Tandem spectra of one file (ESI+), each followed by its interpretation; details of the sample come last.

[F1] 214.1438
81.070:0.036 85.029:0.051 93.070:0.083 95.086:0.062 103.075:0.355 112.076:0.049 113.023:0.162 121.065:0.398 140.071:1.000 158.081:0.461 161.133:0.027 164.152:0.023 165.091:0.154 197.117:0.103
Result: The ion is C11H20NO3+. Confidence 0.98. It comes off at 7.6 min.
Peak assignments: 85.029 C4H5O2+ (loss of C7H15NO) | 93.070 C7H9+ (loss of C4H11NO3) | 95.086 C7H11+ (loss of C4H9NO3) | 103.075 C5H11O2+ (loss of C6H9NO) | 112.076 C6H10NO+ (loss of C5H10O2) | 113.023 C5H5O3+ (loss of C6H15N) | 121.065 C8H9O+ (loss of C3H11NO2) | 140.071 C7H10NO2+ (loss of C4H10O) | 158.081 C7H12NO3+ (loss of C4H8) | 165.091 C10H13O2+ (loss of CH7NO) | 197.117 C11H17O3+ (loss of NH3)

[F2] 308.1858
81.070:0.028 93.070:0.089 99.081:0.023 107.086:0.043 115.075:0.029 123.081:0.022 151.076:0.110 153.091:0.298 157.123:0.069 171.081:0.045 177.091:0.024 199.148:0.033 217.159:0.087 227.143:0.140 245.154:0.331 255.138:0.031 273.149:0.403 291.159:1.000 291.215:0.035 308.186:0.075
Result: Ion C17H26NO4+, likely [M+NH4]+ of C17H22O4; structure open. Confidence 0.99. It comes off at 7.6 min.
Peak assignments: 93.070 C7H9+ | 107.086 C8H11+ | 151.076 C9H11O2+ (loss of C8H15NO2) | 153.091 C9H13O2+ (loss of C8H13NO2) | 157.123 C9H17O2+ (loss of C8H9NO2) | 217.159 C15H21O+ (loss of C2H5NO3) | 227.143 C16H19O+ (loss of CH7NO3) | 245.154 C16H21O2+ (loss of CH5NO2) | 273.149 C17H21O3+ (loss of H2O + NH3) | 291.159 C17H23O4+ (loss of NH3) | 308.186 C17H26NO4+ (precursor)

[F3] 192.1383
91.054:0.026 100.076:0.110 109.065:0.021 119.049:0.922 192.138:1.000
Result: C12H17NO, seen as [M+H]+; assigned to DEET, CCN(CC)C(=O)c1cccc(C)c1. Confidence 0.94. It comes off at 7.6 min.
Peak assignments: 100.076 C5H10NO+ (piece *C(=O)N(CC)CC) | 119.049 C8H7O+ (piece *C(=O)c1cccc(C)c1) | 192.138 C12H18NO+ (precursor)
Chance of each structure for C12H17NO [M+H]+: DEET, CCN(CC)C(=O)c1cccc(C)c1: 0.94 | not listed: 0.06

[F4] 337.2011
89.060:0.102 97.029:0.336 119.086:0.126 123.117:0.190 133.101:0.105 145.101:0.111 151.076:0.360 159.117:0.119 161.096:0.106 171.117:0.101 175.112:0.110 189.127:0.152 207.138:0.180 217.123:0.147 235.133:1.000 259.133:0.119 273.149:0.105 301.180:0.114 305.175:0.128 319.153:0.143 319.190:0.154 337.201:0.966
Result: The ion is C19H29O5+. Confidence 1.00. It comes off at 7.6 min.
Peak assignments: 97.029 C5H5O2+ | 119.086 C9H11+ | 123.117 C9H15+ | 133.101 C10H13+ | 145.101 C11H13+ (loss of C8H16O5) | 151.076 C9H11O2+ (loss of C10H18O3) | 159.117 C12H15+ (loss of C7H14O5) | 161.096 C11H13O+ (loss of C8H16O4) | 171.117 C13H15+ (loss of C6H14O5) | 175.112 C12H15O+ (loss of C7H14O4) | 189.127 C13H17O+ (loss of C6H12O4) | 207.138 C13H19O2+ (loss of C6H10O3) | 217.123 C14H17O2+ (loss of C5H12O3) | 235.133 C14H19O3+ (loss of C5H10O2) | 259.133 C16H19O3+ (loss of C3H10O2) | 273.149 C17H21O3+ (loss of C2H8O2) | 301.180 C19H25O3+ (loss of 2 H2O) | 305.175 C18H25O4+ (loss of CH4O) | 319.190 C19H27O4+ (loss of H2O) | 337.201 C19H29O5+ (precursor)

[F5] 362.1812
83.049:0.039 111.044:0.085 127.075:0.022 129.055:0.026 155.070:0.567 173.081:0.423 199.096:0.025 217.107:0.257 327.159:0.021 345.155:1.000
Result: Ion C16H28NO8+, likely [M+NH4]+ of C16H24O8; structure open. Confidence 0.99. It comes off at 7.6 min.
Peak assignments: 111.044 C6H7O2+ | 155.070 C8H11O3+ | 173.081 C8H13O4+ (loss of C8H15NO4) | 217.107 C10H17O5+ (loss of C6H11NO3) | 345.155 C16H25O8+ (loss of NH3)
Chance of each structure for C16H24O8 [M+NH4]+: 1,4,11,14-tetraoxacycloicosane-5,10,15,20-tetrone, O=C1CCCCC(=O)OCCOC(=O)CCCCC(=O)OCCO1: 0.44 | 1,6,11,16-tetraoxacycloicosane-2,5,12,15-tetrone, O=C1CCC(=O)OCCCCOC(=O)CCC(=O)OCCCCO1: 0.03 | not listed: 0.53

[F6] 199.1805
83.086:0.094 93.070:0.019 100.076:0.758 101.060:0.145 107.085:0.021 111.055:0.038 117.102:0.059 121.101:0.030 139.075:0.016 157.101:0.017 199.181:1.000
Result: Ion C11H23N2O+, likely [M+H]+ of C11H22N2O; structure open. Confidence 0.97. It comes off at 7.6 min.
Peak assignments: 83.086 C6H11+ (loss of C5H12N2O) | 100.076 C5H10NO+ (loss of C6H13N) | 117.102 C5H13N2O+ (loss of C6H10) | 199.181 C11H23N2O+ (precursor)

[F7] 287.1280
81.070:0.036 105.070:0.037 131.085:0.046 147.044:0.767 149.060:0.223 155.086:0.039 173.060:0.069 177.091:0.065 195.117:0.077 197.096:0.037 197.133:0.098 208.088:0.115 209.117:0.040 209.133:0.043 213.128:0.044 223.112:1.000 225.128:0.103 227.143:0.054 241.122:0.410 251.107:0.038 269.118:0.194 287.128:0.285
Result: The ion is C17H19O4+. Confidence 1.00. It comes off at 7.6 min.
Peak assignments: 131.085 C10H11+ (loss of C7H8O4) | 147.044 C9H7O2+ (loss of C8H12O2) | 149.060 C9H9O2+ (loss of C8H10O2) | 173.060 C11H9O2+ (loss of C6H10O2) | 177.091 C11H13O2+ (loss of C6H6O2) | 195.117 C15H15+ (loss of C2H4O4) | 197.133 C15H17+ (loss of C2H2O4) | 208.088 C15H12O+• | 209.133 C16H17+ (loss of CH2O4) | 213.128 C15H17O+ (loss of C2H2O3) | 223.112 C16H15O+ (loss of CH2O2 + H2O) | 225.128 C16H17O+ (loss of CH2O3) | 241.122 C16H17O2+ (loss of CH2O2) | 269.118 C17H17O3+ (loss of H2O) | 287.128 C17H19O4+ (precursor)

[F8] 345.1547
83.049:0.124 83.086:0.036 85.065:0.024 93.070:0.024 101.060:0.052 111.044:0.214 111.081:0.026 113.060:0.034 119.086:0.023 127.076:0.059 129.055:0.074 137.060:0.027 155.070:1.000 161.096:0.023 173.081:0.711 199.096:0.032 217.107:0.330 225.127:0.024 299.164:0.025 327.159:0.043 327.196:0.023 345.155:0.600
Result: The ion is C16H25O8+. Confidence 0.99. It comes off at 7.6 min.
Peak assignments: 83.049 C5H7O+ | 101.060 C5H9O2+ | 111.044 C6H7O2+ | 127.076 C7H11O2+ | 129.055 C6H9O3+ | 155.070 C8H11O3+ (loss of C8H14O5) | 173.081 C8H13O4+ (loss of C8H12O4) | 217.107 C10H17O5+ (loss of C6H8O3) | 345.155 C16H25O8+ (precursor)

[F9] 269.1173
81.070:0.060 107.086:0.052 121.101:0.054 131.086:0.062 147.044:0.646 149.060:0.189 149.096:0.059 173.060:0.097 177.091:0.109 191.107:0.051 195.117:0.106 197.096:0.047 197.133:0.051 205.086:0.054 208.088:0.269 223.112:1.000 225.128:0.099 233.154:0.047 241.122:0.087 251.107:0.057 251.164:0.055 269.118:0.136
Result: The ion is C17H17O3+. Confidence 1.00. It comes off at 7.6 min.
Peak assignments: 81.070 C6H9+ (loss of C11H8O3) | 107.086 C8H11+ (loss of C9H6O3) | 121.101 C9H13+ (loss of C8H4O3) | 131.086 C10H11+ (loss of C7H6O3) | 147.044 C9H7O2+ (loss of C8H10O) | 149.060 C9H9O2+ (loss of C8H8O) | 149.096 C10H13O+ (loss of C7H4O2) | 173.060 C11H9O2+ (loss of C6H8O) | 177.091 C11H13O2+ (loss of C6H4O) | 195.117 C15H15+ (loss of C2H2O3) | 197.096 C14H13O+ (loss of C3H4O2) | 197.133 C15H17+ (loss of C2O3) | 205.086 C12H13O3+ (loss of C5H4) | 208.088 C15H12O+• | 223.112 C16H15O+ (loss of CH2O2) | 225.128 C16H17O+ (loss of CO2) | 241.122 C16H17O2+ (loss of CO) | 251.107 C17H15O2+ (loss of H2O) | 269.118 C17H17O3+ (precursor)

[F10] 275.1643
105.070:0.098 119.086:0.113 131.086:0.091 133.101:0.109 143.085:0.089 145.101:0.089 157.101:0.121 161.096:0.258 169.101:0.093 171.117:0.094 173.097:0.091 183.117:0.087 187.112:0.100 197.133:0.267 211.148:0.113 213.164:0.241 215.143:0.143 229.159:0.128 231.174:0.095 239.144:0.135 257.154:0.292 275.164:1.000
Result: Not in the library, but it fragments like Damsin (C=C1C(=O)OC2C1CCC(C)C1CCC(=O)C12C) offset by +26.0157 = +C2H2. That gives C17H22O3 ([M+H]+). Suggests C2H2 more (two carbons and a double bond). The formula is firmer than the structure. It comes off at 7.7 min.
Peak assignments: 105.070 C8H9+ (loss of C9H14O3) | 119.086 C9H11+ (loss of C8H12O3) | 131.086 C10H11+ (loss of C7H12O3) | 133.101 C10H13+ (loss of C7H10O3) | 143.085 C11H11+ (loss of C6H12O3) | 145.101 C11H13+ (loss of C6H10O3) | 157.101 C12H13+ (loss of C5H10O3) | 161.096 C11H13O+ (loss of C6H10O2) | 169.101 C13H13+ (loss of C4H10O3) | 171.117 C13H15+ (loss of C4H8O3) | 173.097 C12H13O+ (loss of C5H10O2) | 183.117 C14H15+ (loss of C3H8O3) | 187.112 C13H15O+ (loss of C4H8O2) | 197.133 C15H17+ (loss of C2H6O3) | 211.148 C16H19+ (loss of CH2O2 + H2O) | 213.164 C16H21+ (loss of CH2O3) | 215.143 C15H19O+ (loss of C2H4O2) | 229.159 C16H21O+ (loss of CH2O2) | 239.144 C17H19O+ (loss of 2 H2O) | 257.154 C17H21O2+ (loss of H2O) | 275.164 C17H23O3+ (precursor)

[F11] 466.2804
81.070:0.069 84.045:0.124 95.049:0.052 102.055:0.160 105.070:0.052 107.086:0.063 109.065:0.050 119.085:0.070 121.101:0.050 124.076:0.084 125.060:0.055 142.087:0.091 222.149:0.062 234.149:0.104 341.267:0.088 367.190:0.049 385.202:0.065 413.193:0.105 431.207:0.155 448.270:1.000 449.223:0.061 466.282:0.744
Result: The ion is C25H40NO7+. Confidence 1.00. It comes off at 7.7 min.
Peak assignments: 81.070 C6H9+ | 84.045 C4H6NO+ | 95.049 C6H7O+ | 102.055 C4H8NO2+ | 105.070 C8H9+ | 107.086 C8H11+ | 109.065 C7H9O+ | 119.085 C9H11+ | 121.101 C9H13+ | 124.076 C7H10NO+ | 125.060 C7H9O2+ | 142.087 C7H12NO2+ | 222.149 C13H20NO2+ | 234.149 C14H20NO2+ | 367.190 C23H27O4+ (loss of C2H13NO3) | 385.202 C23H29O5+ (loss of C2H11NO2) | 448.270 C25H38NO6+ (loss of H2O) | 466.282 C25H40NO7+ (precursor)

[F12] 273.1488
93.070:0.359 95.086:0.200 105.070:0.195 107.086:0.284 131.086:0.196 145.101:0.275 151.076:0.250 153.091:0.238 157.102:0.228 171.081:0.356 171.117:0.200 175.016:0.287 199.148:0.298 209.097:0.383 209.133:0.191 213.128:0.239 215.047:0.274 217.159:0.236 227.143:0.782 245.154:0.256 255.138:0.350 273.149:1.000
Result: The ion is C17H21O3+. Confidence 1.00. It comes off at 7.7 min.
Peak assignments: 93.070 C7H9+ (loss of C10H12O3) | 95.086 C7H11+ (loss of C10H10O3) | 105.070 C8H9+ (loss of C9H12O3) | 107.086 C8H11+ (loss of C9H10O3) | 131.086 C10H11+ (loss of C7H10O3) | 145.101 C11H13+ (loss of C6H8O3) | 151.076 C9H11O2+ (loss of C8H10O) | 153.091 C9H13O2+ (loss of C8H8O) | 157.102 C12H13+ (loss of C5H8O3) | 171.081 C12H11O+ (loss of C5H10O2) | 171.117 C13H15+ (loss of C4H6O3) | 199.148 C15H19+ (loss of C2H2O3) | 209.097 C15H13O+ (loss of C2H8O2) | 209.133 C16H17+ (loss of CH2O2 + H2O) | 213.128 C15H17O+ (loss of C2H4O2) | 217.159 C15H21O+ (loss of C2O2) | 227.143 C16H19O+ (loss of CH2O2) | 245.154 C16H21O2+ (loss of CO) | 255.138 C17H19O2+ (loss of H2O) | 273.149 C17H21O3+ (precursor)

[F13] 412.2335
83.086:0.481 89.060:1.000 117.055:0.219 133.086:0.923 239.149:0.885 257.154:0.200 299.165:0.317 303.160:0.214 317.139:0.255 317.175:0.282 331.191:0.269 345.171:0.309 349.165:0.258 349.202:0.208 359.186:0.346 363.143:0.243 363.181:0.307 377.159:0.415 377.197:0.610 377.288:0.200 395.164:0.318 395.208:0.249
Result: Ion C21H34NO7+, likely [M+NH4]+ of C21H30O7; structure open. Confidence 0.99. It comes off at 7.7 min.
Peak assignments: 83.086 C6H11+ | 89.060 C4H9O2+ | 117.055 C5H9O3+ | 133.086 C6H13O3+ | 239.149 C10H23O6+ (loss of C11H11NO) | 299.165 C19H23O3+ (loss of C2H11NO4) | 303.160 C18H23O4+ (loss of C3H11NO3) | 317.139 C18H21O5+ (loss of C3H13NO2) | 317.175 C19H25O4+ (loss of C2H9NO3) | 331.191 C20H27O4+ (loss of CH7NO3) | 345.171 C20H25O5+ (loss of CH9NO2) | 349.165 C19H25O6+ (loss of C2H9NO) | 349.202 C20H29O5+ (loss of CH5NO2) | 359.186 C21H27O5+ (loss of 2 H2O + NH3) | 363.181 C20H27O6+ (loss of CH7NO) | 377.197 C21H29O6+ (loss of H2O + NH3) | 395.208 C21H31O7+ (loss of NH3)
Chance of each structure for C21H30O7 [M+NH4]+: Nigakilactone N, COC1=CC(C)C2CC3OC(=O)CC4C(C)(O)C(O)C(O)C(C2(C)C1=O)C34C: 0.06 | Nigakilactone M, COC1=CC(C)C2CC3OC(=O)CC4(O)C(C)C(O)C(O)C(C2(C)C1=O)C34C: 0.04 | not listed: 0.90

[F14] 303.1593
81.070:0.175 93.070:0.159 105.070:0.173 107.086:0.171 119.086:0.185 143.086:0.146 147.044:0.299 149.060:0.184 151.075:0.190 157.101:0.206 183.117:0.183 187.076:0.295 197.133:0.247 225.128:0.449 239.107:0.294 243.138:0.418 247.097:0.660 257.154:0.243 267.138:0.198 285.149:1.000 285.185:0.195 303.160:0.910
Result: The ion is C18H23O4+. Confidence 1.00. It comes off at 7.7 min.
Peak assignments: 81.070 C6H9+ | 93.070 C7H9+ | 105.070 C8H9+ (loss of C10H14O4) | 107.086 C8H11+ (loss of C10H12O4) | 119.086 C9H11+ (loss of C9H12O4) | 143.086 C11H11+ (loss of C7H12O4) | 147.044 C9H7O2+ (loss of C9H16O2) | 149.060 C9H9O2+ (loss of C9H14O2) | 151.075 C9H11O2+ (loss of C9H12O2) | 157.101 C12H13+ (loss of C6H10O4) | 183.117 C14H15+ (loss of C4H8O4) | 187.076 C12H11O2+ (loss of C6H12O2) | 197.133 C15H17+ (loss of C3H6O4) | 225.128 C16H17O+ (loss of C2H6O3) | 239.107 C16H15O2+ (loss of C2H8O2) | 243.138 C16H19O2+ (loss of C2H4O2) | 247.097 C14H15O4+ (loss of C4H8) | 257.154 C17H21O2+ (loss of CH2O2) | 267.138 C18H19O2+ (loss of 2 H2O) | 285.149 C18H21O3+ (loss of H2O) | 303.160 C18H23O4+ (precursor)

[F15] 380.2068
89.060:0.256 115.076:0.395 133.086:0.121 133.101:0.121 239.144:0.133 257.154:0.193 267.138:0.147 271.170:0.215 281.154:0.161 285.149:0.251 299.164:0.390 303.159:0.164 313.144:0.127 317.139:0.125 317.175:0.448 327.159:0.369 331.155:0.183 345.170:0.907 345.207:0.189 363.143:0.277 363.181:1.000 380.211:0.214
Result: Ion C20H30NO6+, likely [M+NH4]+ of C20H26O6; structure open. Confidence 0.97. It comes off at 7.7 min.
Peak assignments: 89.060 C4H9O2+ | 115.076 C6H11O2+ | 133.086 C6H13O3+ | 133.101 C10H13+ | 239.144 C17H19O+ (loss of C3H11NO5) | 257.154 C17H21O2+ (loss of C3H9NO4) | 267.138 C18H19O2+ (loss of C2H11NO4) | 271.170 C18H23O2+ (loss of C2H7NO4) | 281.154 C19H21O2+ (loss of CH9NO4) | 285.149 C18H21O3+ (loss of C2H9NO3) | 299.164 C19H23O3+ (loss of CH7NO3) | 303.159 C18H23O4+ (loss of C2H7NO2) | 313.144 C19H21O4+ (loss of CH9NO2) | 317.139 C18H21O5+ (loss of C2H9NO) | 317.175 C19H25O4+ (loss of CH5NO2) | 327.159 C20H23O4+ (loss of 2 H2O + NH3) | 331.155 C19H23O5+ (loss of CH7NO) | 345.170 C20H25O5+ (loss of H2O + NH3) | 363.181 C20H27O6+ (loss of NH3) | 380.211 C20H30NO6+ (precursor)

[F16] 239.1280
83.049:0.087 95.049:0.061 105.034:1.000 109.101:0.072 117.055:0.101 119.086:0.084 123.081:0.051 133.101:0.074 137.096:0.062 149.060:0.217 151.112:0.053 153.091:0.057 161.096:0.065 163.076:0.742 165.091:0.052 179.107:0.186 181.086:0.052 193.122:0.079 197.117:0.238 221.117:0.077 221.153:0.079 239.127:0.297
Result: Ion C13H19O4+, likely [M+H]+ of C13H18O4; structure open. Confidence 0.98. It comes off at 7.7 min.
Peak assignments: 83.049 C5H7O+ (loss of C8H12O3) | 95.049 C6H7O+ (loss of C7H12O3) | 105.034 C7H5O+ (loss of C6H14O3) | 109.101 C8H13+ (loss of C5H6O4) | 117.055 C5H9O3+ (loss of C8H10O) | 119.086 C9H11+ (loss of C4H8O4) | 123.081 C8H11O+ (loss of C5H8O3) | 133.101 C10H13+ (loss of C3H6O4) | 137.096 C9H13O+ (loss of C4H6O3) | 149.060 C9H9O2+ (loss of C4H10O2) | 151.112 C10H15O+ (loss of C3H4O3) | 153.091 C9H13O2+ (loss of C4H6O2) | 161.096 C11H13O+ (loss of C2H6O3) | 163.076 C10H11O2+ (loss of C3H8O2) | 165.091 C10H13O2+ (loss of C3H6O2) | 179.107 C11H15O2+ (loss of C2H4O2) | 181.086 C10H13O3+ (loss of C3H6O) | 193.122 C12H17O2+ (loss of CH2O2) | 197.117 C11H17O3+ (loss of C2H2O) | 221.117 C13H17O3+ (loss of H2O) | 239.127 C13H19O4+ (precursor)

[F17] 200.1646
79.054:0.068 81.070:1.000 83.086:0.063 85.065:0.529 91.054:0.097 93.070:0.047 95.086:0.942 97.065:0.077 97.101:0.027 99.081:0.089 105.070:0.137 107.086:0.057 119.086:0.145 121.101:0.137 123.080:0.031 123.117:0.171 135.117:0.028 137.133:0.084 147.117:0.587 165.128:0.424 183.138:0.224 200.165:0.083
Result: The ion is C11H22NO2+. Confidence 0.96. It comes off at 7.8 min.
Peak assignments: 79.054 C6H7+ (loss of C5H15NO2) | 81.070 C6H9+ (loss of C5H13NO2) | 83.086 C6H11+ (loss of C5H11NO2) | 85.065 C5H9O+ (loss of C6H13NO) | 91.054 C7H7+ (loss of C4H15NO2) | 93.070 C7H9+ (loss of C4H13NO2) | 95.086 C7H11+ (loss of C4H11NO2) | 97.065 C6H9O+ (loss of C5H13NO) | 99.081 C6H11O+ (loss of C5H11NO) | 105.070 C8H9+ (loss of C3H13NO2) | 107.086 C8H11+ (loss of C3H11NO2) | 119.086 C9H11+ (loss of C2H11NO2) | 121.101 C9H13+ (loss of C2H9NO2) | 123.117 C9H15+ (loss of C2H7NO2) | 137.133 C10H17+ (loss of CH5NO2) | 147.117 C11H15+ (loss of 2 H2O + NH3) | 165.128 C11H17O+ (loss of H2O + NH3) | 183.138 C11H19O2+ (loss of NH3) | 200.165 C11H22NO2+ (precursor)

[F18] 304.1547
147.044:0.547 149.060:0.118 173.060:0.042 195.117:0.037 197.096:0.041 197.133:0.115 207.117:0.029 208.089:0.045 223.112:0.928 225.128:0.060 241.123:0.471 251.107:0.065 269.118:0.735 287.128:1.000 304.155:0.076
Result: Ion C17H22NO4+, likely [M+NH4]+ of C17H18O4; structure open. Confidence 0.96. It comes off at 7.8 min.
Peak assignments: 147.044 C9H7O2+ (loss of C8H15NO2) | 149.060 C9H9O2+ (loss of C8H13NO2) | 173.060 C11H9O2+ (loss of C6H13NO2) | 197.096 C14H13O+ (loss of C3H9NO3) | 197.133 C15H17+ (loss of C2H5NO4) | 223.112 C16H15O+ (loss of CH7NO3) | 225.128 C16H17O+ (loss of CH5NO3) | 241.123 C16H17O2+ (loss of CH5NO2) | 251.107 C17H15O2+ (loss of 2 H2O + NH3) | 269.118 C17H17O3+ (loss of H2O + NH3) | 287.128 C17H19O4+ (loss of NH3) | 304.155 C17H22NO4+ (precursor)

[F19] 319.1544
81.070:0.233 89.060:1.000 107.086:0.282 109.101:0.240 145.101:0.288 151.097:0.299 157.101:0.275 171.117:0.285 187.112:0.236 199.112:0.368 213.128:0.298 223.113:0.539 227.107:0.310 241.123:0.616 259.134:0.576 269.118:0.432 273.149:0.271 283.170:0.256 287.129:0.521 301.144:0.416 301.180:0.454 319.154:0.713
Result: The ion is C18H23O5+. Confidence 0.99. It comes off at 7.8 min.
Peak assignments: 81.070 C6H9+ | 107.086 C8H11+ | 109.101 C8H13+ | 145.101 C11H13+ (loss of C7H10O5) | 151.097 C6H15O4+ (loss of C12H8O) | 157.101 C12H13+ (loss of C6H10O5) | 171.117 C13H15+ (loss of C5H8O5) | 187.112 C13H15O+ (loss of C5H8O4) | 199.112 C14H15O+ (loss of C4H8O4) | 213.128 C15H17O+ (loss of C3H6O4) | 223.113 C16H15O+ (loss of C2H8O4) | 227.107 C15H15O2+ (loss of C3H8O3) | 241.123 C16H17O2+ (loss of C2H6O3) | 259.134 C16H19O3+ (loss of C2H4O2) | 269.118 C17H17O3+ (loss of CH6O2) | 273.149 C17H21O3+ (loss of CH2O2) | 287.129 C17H19O4+ (loss of CH4O) | 301.144 C18H21O4+ (loss of H2O) | 319.154 C18H23O5+ (precursor)

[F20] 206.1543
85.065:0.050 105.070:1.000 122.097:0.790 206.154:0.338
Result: Ion C13H20NO+, likely [M+H]+ of C13H19NO; structure open. Likely class: Fatty Acyls. Confidence 1.00. It comes off at 7.8 min.
Peak assignments: 85.065 C5H9O+ (loss of C8H11N) | 105.070 C8H9+ (loss of C5H11NO) | 122.097 C8H12N+ (loss of C5H8O) | 206.154 C13H20NO+ (precursor)
Chance of each structure for C13H19NO [M+H]+: N-(2-phenylethyl)pentanamide, CCCCC(=O)NCCc1ccccc1: 0.19 | 3-methyl-n-(2-phenylethyl)butanamide, CC(C)CC(=O)NCCc1ccccc1: 0.19 | 2-Methylbutyric acid 2-phenylethylamide, CCC(C)C(=O)NCCc1ccccc1: 0.03 | not listed: 0.59

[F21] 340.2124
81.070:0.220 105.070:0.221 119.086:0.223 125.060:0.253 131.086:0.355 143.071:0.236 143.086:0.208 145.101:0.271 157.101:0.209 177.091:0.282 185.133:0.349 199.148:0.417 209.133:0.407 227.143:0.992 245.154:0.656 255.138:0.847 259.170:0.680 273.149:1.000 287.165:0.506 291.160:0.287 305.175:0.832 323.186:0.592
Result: Ion C18H30NO5+, likely [M+NH4]+ of C18H26O5; structure open. Confidence 0.99. It comes off at 7.9 min.
Peak assignments: 81.070 C6H9+ | 105.070 C8H9+ | 119.086 C9H11+ | 125.060 C7H9O2+ | 131.086 C10H11+ | 143.071 C7H11O3+ (loss of C11H19NO2) | 143.086 C11H11+ (loss of C7H19NO5) | 145.101 C11H13+ (loss of C7H17NO5) | 157.101 C12H13+ (loss of C6H17NO5) | 177.091 C11H13O2+ (loss of C7H17NO3) | 185.133 C14H17+ (loss of C4H13NO5) | 199.148 C15H19+ (loss of C3H11NO5) | 209.133 C16H17+ (loss of C2H13NO5) | 227.143 C16H19O+ (loss of C2H11NO4) | 245.154 C16H21O2+ (loss of C2H9NO3) | 255.138 C17H19O2+ (loss of CH11NO3) | 259.170 C17H23O2+ (loss of CH7NO3) | 273.149 C17H21O3+ (loss of CH9NO2) | 287.165 C18H23O3+ (loss of 2 H2O + NH3) | 291.160 C17H23O4+ (loss of CH7NO) | 305.175 C18H25O4+ (loss of H2O + NH3) | 323.186 C18H27O5+ (loss of NH3)

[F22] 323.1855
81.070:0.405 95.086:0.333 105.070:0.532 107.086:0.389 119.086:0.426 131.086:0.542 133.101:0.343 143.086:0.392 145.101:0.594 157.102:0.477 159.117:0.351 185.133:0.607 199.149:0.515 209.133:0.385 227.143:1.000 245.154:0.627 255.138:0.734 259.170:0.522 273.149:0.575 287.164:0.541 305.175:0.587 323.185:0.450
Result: Level 3: related to the [M+H]+ ion of Verrucarol, CC1=CC2OC3CC(O)C(C)(C2(CO)CC1)C31CO1, with +C3H4O (+56.0262 Da). Formula C18H26O5, [M+H]+. The formula is firmer than the structure. May be an in-source fragment of F21. It comes off at 7.9 min.
Peak assignments: 81.070 C6H9+ | 95.086 C7H11+ | 105.070 C8H9+ | 107.086 C8H11+ | 119.086 C9H11+ | 131.086 C10H11+ (loss of C8H16O5) | 133.101 C10H13+ (loss of C8H14O5) | 143.086 C11H11+ (loss of C7H16O5) | 145.101 C11H13+ (loss of C7H14O5) | 157.102 C12H13+ (loss of C6H14O5) | 159.117 C12H15+ (loss of C6H12O5) | 185.133 C14H17+ (loss of C4H10O5) | 227.143 C16H19O+ (loss of C2H8O4) | 245.154 C16H21O2+ (loss of C2H6O3) | 259.170 C17H23O2+ (loss of CH2O2 + H2O) | 287.164 C18H23O3+ (loss of 2 H2O) | 305.175 C18H25O4+ (loss of H2O) | 323.185 C18H27O5+ (precursor)

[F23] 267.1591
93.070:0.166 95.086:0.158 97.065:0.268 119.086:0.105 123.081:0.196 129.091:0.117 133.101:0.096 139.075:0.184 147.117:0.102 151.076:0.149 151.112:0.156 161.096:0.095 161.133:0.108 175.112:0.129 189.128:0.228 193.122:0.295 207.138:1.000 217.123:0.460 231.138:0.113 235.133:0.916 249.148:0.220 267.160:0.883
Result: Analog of Methyl jasmonate (CCC=CCC1C(=O)CCC1CC(=O)OC); mass difference +42.0106, +C2H2O. Likely C15H22O4, observed as [M+H]+. The scaffold is a hypothesis. It comes off at 7.9 min.
Peak assignments: 93.070 C7H9+ (loss of C8H14O4) | 95.086 C7H11+ (loss of C8H12O4) | 97.065 C6H9O+ (loss of C9H14O3) | 119.086 C9H11+ (loss of C6H12O4) | 123.081 C8H11O+ (loss of C7H12O3) | 133.101 C10H13+ (loss of C5H10O4) | 139.075 C8H11O2+ (loss of C7H12O2) | 147.117 C11H15+ (loss of C4H8O4) | 151.076 C9H11O2+ (loss of C6H12O2) | 151.112 C10H15O+ (loss of C5H8O3) | 161.096 C11H13O+ (loss of C4H10O3) | 161.133 C12H17+ (loss of C3H6O4) | 175.112 C12H15O+ (loss of C3H8O3) | 189.128 C13H17O+ (loss of C2H6O3) | 193.122 C12H17O2+ (loss of C3H6O2) | 207.138 C13H19O2+ (loss of C2H4O2) | 217.123 C14H17O2+ (loss of CH6O2) | 231.138 C15H19O2+ (loss of 2 H2O) | 235.133 C14H19O3+ (loss of CH4O) | 249.148 C15H21O3+ (loss of H2O) | 267.160 C15H23O4+ (precursor)

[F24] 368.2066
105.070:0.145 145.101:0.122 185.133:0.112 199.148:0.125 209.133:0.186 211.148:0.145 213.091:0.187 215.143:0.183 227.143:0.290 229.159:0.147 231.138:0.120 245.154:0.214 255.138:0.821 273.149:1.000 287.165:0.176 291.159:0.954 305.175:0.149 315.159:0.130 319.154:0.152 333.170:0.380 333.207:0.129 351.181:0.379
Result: Ion C19H30NO6+, likely [M+NH4]+ of C19H26O6; structure open. Confidence 0.99. It comes off at 7.9 min.
Peak assignments: 105.070 C8H9+ | 145.101 C11H13+ | 185.133 C14H17+ (loss of C5H13NO6) | 199.148 C15H19+ (loss of C4H11NO6) | 209.133 C16H17+ (loss of C3H13NO6) | 211.148 C16H19+ (loss of C3H11NO6) | 215.143 C15H19O+ (loss of C4H11NO5) | 227.143 C16H19O+ (loss of C3H11NO5) | 229.159 C16H21O+ (loss of C3H9NO5) | 231.138 C15H19O2+ (loss of C4H11NO4) | 245.154 C16H21O2+ (loss of C3H9NO4) | 255.138 C17H19O2+ (loss of C2H11NO4) | 273.149 C17H21O3+ (loss of C2H9NO3) | 287.165 C18H23O3+ (loss of CH7NO3) | 291.159 C17H23O4+ (loss of C2H7NO2) | 305.175 C18H25O4+ (loss of CH5NO2) | 315.159 C19H23O4+ (loss of 2 H2O + NH3) | 319.154 C18H23O5+ (loss of CH7NO) | 333.170 C19H25O5+ (loss of H2O + NH3) | 351.181 C19H27O6+ (loss of NH3)

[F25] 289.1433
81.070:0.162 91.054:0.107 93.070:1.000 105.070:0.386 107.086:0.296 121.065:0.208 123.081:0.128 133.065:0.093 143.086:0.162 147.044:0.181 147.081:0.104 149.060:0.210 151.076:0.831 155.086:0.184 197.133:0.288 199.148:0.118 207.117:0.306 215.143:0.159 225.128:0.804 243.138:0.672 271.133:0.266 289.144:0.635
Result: The ion is C17H21O4+. Confidence 1.00. It comes off at 7.9 min.
Peak assignments: 81.070 C6H9+ | 91.054 C7H7+ (loss of C10H14O4) | 93.070 C7H9+ (loss of C10H12O4) | 105.070 C8H9+ (loss of C9H12O4) | 107.086 C8H11+ (loss of C9H10O4) | 121.065 C8H9O+ (loss of C9H12O3) | 123.081 C8H11O+ (loss of C9H10O3) | 133.065 C9H9O+ (loss of C8H12O3) | 143.086 C11H11+ (loss of C6H10O4) | 147.044 C9H7O2+ (loss of C8H14O2) | 147.081 C10H11O+ (loss of C7H10O3) | 149.060 C9H9O2+ (loss of C8H12O2) | 151.076 C9H11O2+ (loss of C8H10O2) | 155.086 C12H11+ (loss of C5H10O4) | 197.133 C15H17+ (loss of C2H4O4) | 199.148 C15H19+ (loss of C2H2O4) | 207.117 C16H15+ (loss of CH6O4) | 215.143 C15H19O+ (loss of C2H2O3) | 225.128 C16H17O+ (loss of CH2O2 + H2O) | 243.138 C16H19O2+ (loss of CH2O2) | 271.133 C17H19O3+ (loss of H2O) | 289.144 C17H21O4+ (precursor)

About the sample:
Source given for the study: environmental samples
Mass spectrometer: Q Exactive
Study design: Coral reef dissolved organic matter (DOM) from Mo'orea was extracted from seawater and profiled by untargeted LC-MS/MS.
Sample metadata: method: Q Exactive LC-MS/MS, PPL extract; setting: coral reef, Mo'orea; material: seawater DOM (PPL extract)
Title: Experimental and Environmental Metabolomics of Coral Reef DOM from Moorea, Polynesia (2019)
